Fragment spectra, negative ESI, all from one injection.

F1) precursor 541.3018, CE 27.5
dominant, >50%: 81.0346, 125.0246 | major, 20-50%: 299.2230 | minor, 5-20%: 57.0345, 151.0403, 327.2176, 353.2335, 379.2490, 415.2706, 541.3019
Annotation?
Ion C28H45O10-, likely [M-H]- of C28H46O10; structure open.
Peaks: m/z 541.3019 C28H45O10- precursor; m/z 415.2706 C22H39O7-; m/z 379.2490 C22H35O5-; m/z 353.2335 C20H33O5-; m/z 327.2176 C18H31O5-; m/z 299.2230 C17H31O4-; m/z 151.0403 C8H7O3-; m/z 125.0246 C6H5O3-; m/z 81.0346 C5H5O-; m/z 57.0345 C3H5O-

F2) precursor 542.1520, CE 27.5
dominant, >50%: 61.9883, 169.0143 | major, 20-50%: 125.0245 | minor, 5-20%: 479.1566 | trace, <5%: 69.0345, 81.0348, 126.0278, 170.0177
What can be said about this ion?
Best ion formula, uncertain: C23H28NO14-.
Peaks: m/z 169.0143 C7H5O5-; m/z 125.0245 C6H5O3-

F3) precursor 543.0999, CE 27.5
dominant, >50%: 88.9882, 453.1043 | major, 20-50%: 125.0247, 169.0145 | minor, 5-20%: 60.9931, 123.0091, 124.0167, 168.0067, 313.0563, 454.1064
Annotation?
Level 4: C22H24O16 | [M-H]-.
Peaks: m/z 453.1043 C20H21O12- loss of C2H2O4; m/z 313.0563 C13H13O9-; m/z 169.0145 C7H5O5-; m/z 125.0247 C6H5O3-; m/z 88.9882 C2HO4-; m/z 60.9931 CHO3-

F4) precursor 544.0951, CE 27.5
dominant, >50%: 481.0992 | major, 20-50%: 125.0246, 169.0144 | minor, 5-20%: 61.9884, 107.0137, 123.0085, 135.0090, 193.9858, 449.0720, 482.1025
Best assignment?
C21H22NO16- fits the precursor and fragments; [M-H]- of C21H23NO16. Structure not assigned.
Peaks: m/z 449.0720 C20H17O12- loss of CH5NO4; m/z 169.0144 C7H5O5-; m/z 125.0246 C6H5O3-

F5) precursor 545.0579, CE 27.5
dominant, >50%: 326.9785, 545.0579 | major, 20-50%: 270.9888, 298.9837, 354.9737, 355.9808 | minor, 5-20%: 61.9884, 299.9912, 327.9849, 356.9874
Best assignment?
Unassigned.

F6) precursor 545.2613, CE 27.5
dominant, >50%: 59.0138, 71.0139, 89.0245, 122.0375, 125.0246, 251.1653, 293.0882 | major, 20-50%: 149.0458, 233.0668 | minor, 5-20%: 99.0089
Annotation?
The ion is C26H41O12-.
Peaks: m/z 293.0882 C11H17O9-; m/z 251.1653 C15H23O3-; m/z 233.0668 C9H13O7-; m/z 149.0458 C5H9O5-; m/z 125.0246 C6H5O3-; m/z 122.0375 C7H6O2-•; m/z 99.0089 C4H3O3-; m/z 89.0245 C3H5O3-; m/z 71.0139 C3H3O2-; m/z 59.0138 C2H3O2-

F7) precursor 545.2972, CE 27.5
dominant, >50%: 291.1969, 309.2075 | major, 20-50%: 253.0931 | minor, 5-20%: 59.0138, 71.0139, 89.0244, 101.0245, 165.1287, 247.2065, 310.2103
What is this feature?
The ion is C27H45O11-.
Peaks: m/z 309.2075 C18H29O4-; m/z 291.1969 C18H27O3-; m/z 253.0931 C9H17O8-; m/z 247.2065 C17H27O-; m/z 165.1287 C11H17O-; m/z 101.0245 C4H5O3-; m/z 89.0244 C3H5O3-; m/z 71.0139 C3H3O2-; m/z 59.0138 C2H3O2-

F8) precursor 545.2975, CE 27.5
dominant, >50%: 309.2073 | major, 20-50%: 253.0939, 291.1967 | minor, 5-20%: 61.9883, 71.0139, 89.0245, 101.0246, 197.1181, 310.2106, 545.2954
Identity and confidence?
The ion is C27H45O11-.
Peaks: m/z 545.2954 C27H45O11- precursor; m/z 309.2073 C18H29O4-; m/z 291.1967 C18H27O3-; m/z 253.0939 C9H17O8-; m/z 197.1181 C11H17O3-; m/z 101.0246 C4H5O3-; m/z 89.0245 C3H5O3-; m/z 71.0139 C3H3O2-

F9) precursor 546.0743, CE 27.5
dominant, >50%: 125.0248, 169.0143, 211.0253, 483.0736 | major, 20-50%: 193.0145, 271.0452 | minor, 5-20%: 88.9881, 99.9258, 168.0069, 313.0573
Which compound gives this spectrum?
Unassigned.

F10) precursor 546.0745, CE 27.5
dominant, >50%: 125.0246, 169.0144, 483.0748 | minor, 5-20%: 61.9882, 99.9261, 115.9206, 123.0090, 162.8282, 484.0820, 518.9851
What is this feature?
No confident match or formula.

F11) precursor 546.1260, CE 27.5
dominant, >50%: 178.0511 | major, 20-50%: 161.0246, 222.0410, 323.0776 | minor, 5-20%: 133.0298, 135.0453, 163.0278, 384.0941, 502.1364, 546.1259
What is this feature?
C25H24NO13- fits the precursor and fragments; [M-H]- of C25H25NO13. Structure not assigned.
Peaks: m/z 546.1259 C25H24NO13- precursor; m/z 502.1364 C24H24NO11- loss of CO2; m/z 384.0941 C16H18NO10-; m/z 323.0776 C15H15O8-; m/z 222.0410 C10H8NO5-; m/z 178.0511 C9H8NO3-; m/z 161.0246 C9H5O3-; m/z 135.0453 C8H7O2-; m/z 133.0298 C8H5O2-

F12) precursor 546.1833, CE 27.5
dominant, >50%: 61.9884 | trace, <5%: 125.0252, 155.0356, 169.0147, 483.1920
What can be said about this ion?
Level 4: C23H32NO14-.

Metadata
Organism listed for the study: Persicaria chinensis
MS platform: Q Exactive
Dataset: Reference metabolome of Persicaria chinensis, several tissues, redundant spectra removed
